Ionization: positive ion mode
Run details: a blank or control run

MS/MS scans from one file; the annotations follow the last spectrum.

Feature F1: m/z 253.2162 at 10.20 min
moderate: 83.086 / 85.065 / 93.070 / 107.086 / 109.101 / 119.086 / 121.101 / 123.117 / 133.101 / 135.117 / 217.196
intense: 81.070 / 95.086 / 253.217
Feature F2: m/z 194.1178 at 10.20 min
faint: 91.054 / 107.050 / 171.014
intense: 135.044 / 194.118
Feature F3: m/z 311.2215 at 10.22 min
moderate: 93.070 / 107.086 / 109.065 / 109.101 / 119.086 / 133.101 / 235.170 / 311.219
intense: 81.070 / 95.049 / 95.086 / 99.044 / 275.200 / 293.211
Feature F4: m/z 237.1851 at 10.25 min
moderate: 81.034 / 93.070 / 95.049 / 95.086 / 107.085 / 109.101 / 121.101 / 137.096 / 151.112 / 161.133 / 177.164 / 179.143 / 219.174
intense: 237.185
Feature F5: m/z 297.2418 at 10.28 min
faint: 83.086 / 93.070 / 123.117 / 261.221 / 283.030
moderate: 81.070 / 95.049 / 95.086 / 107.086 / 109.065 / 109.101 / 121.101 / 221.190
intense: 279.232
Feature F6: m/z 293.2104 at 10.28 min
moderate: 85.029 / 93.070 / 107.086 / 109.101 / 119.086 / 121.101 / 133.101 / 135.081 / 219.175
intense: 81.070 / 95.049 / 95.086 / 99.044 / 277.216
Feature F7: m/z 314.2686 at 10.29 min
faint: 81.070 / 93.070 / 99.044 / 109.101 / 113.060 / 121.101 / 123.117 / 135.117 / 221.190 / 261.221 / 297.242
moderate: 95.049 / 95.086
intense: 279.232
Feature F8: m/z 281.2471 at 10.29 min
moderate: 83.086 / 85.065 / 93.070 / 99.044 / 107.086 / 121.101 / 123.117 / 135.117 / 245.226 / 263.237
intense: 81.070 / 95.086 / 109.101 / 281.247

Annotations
F1 (253.2162): Composition C16H29O2+; not identified further.
Peaks: 253.217: precursor; 217.196: C16H25+ (loss of 2 H2O); 135.117: C10H15+; 133.101: C10H13+; 123.117: C9H15+; 121.101: C9H13+; 119.086: C9H11+; 109.101: C8H13+; 107.086: C8H11+; 95.086: C7H11+; 93.070: C7H9+; 85.065: C5H9O+; 83.086: C6H11+; 81.070: C6H9+
F2 (194.1178): Composition C11H16NO2+; not identified further.
Peaks: 194.118: precursor; 135.044: C8H7O2+ (loss of C3H9N); 107.050: C7H7O+ (loss of C4H9NO)
F3 (311.2215): Composition C18H31O4+; not identified further.
Peaks: 311.219: precursor; 293.211: C18H29O3+ (loss of H2O); 275.200: C18H27O2+ (loss of 2 H2O); 235.170: C15H23O2+ (loss of C3H8O2); 133.101: C10H13+; 119.086: C9H11+; 109.101: C8H13+; 109.065: C7H9O+; 107.086: C8H11+; 99.044: C5H7O2+; 95.086: C7H11+; 95.049: C6H7O+; 93.070: C7H9+; 81.070: C6H9+
F4 (237.1851): Composition C15H25O2+; not identified further. Class: Prenol lipids.
Peaks: 237.185: precursor; 219.174: C15H23O+ (loss of H2O); 179.143: C12H19O+ (loss of C3H6O); 177.164: C13H21+ (loss of C2H4O2); 161.133: C12H17+ (loss of C3H8O2); 151.112: C10H15O+ (loss of C5H10O); 137.096: C9H13O+; 121.101: C9H13+; 109.101: C8H13+; 107.085: C8H11+; 95.086: C7H11+; 95.049: C6H7O+; 93.070: C7H9+; 81.034: C5H5O+
F5 (297.2418): Composition C18H33O3+; not identified further.
Peaks: 279.232: C18H31O2+ (loss of H2O); 261.221: C18H29O+ (loss of 2 H2O); 221.190: C15H25O+ (loss of C3H8O2); 123.117: C9H15+; 121.101: C9H13+; 109.101: C8H13+; 109.065: C7H9O+; 107.086: C8H11+; 95.086: C7H11+; 95.049: C6H7O+; 93.070: C7H9+; 83.086: C6H11+; 81.070: C6H9+
F6 (293.2104): Best ion formula, uncertain: C18H29O3+. Possibly an in-source product of F3.
Peaks: 219.175: C15H23O+ (loss of C3H6O2); 135.081: C9H11O+; 133.101: C10H13+; 121.101: C9H13+; 119.086: C9H11+; 109.101: C8H13+; 107.086: C8H11+; 99.044: C5H7O2+; 95.086: C7H11+; 95.049: C6H7O+; 93.070: C7H9+; 85.029: C4H5O2+; 81.070: C6H9+
F7 (314.2686): C18H36NO3+; most likely C18H32O3 as [M+NH4]+. No structure assigned.
Candidates for C18H32O3 [M+NH4]+, with the chance of each: CCCCCCCCCCC(=O)CCC(=O)CCC(C)=O (in silico) 4%; octadecane-3,6,9-trione, CCCCCCCCCC(=O)CCC(=O)CCC(=O)CC 3%; 15,15-dimethylhexadecane-2,5,13-trione, CC(=O)CCC(=O)CCCCCCCC(=O)CC(C)(C)C 3%; none of these 90%
Peaks: 297.242: C18H33O3+ (loss of NH3); 279.232: C18H31O2+ (loss of H2O + NH3); 261.221: C18H29O+ (loss of 2 H2O + NH3); 221.190: C15H25O+ (loss of C3H11NO2); 135.117: C10H15+; 123.117: C9H15+; 121.101: C9H13+; 113.060: C6H9O2+; 109.101: C8H13+; 99.044: C5H7O2+; 95.086: C7H11+; 95.049: C6H7O+; 93.070: C7H9+; 81.070: C6H9+
F8 (281.2471): Composition C18H33O2+; not identified further.
Peaks: 281.247: precursor; 263.237: C18H31O+ (loss of H2O); 245.226: C18H29+ (loss of 2 H2O); 135.117: C10H15+; 123.117: C9H15+; 121.101: C9H13+; 109.101: C8H13+; 107.086: C8H11+; 99.044: C5H7O2+; 95.086: C7H11+; 93.070: C7H9+; 85.065: C5H9O+; 83.086: C6H11+; 81.070: C6H9+
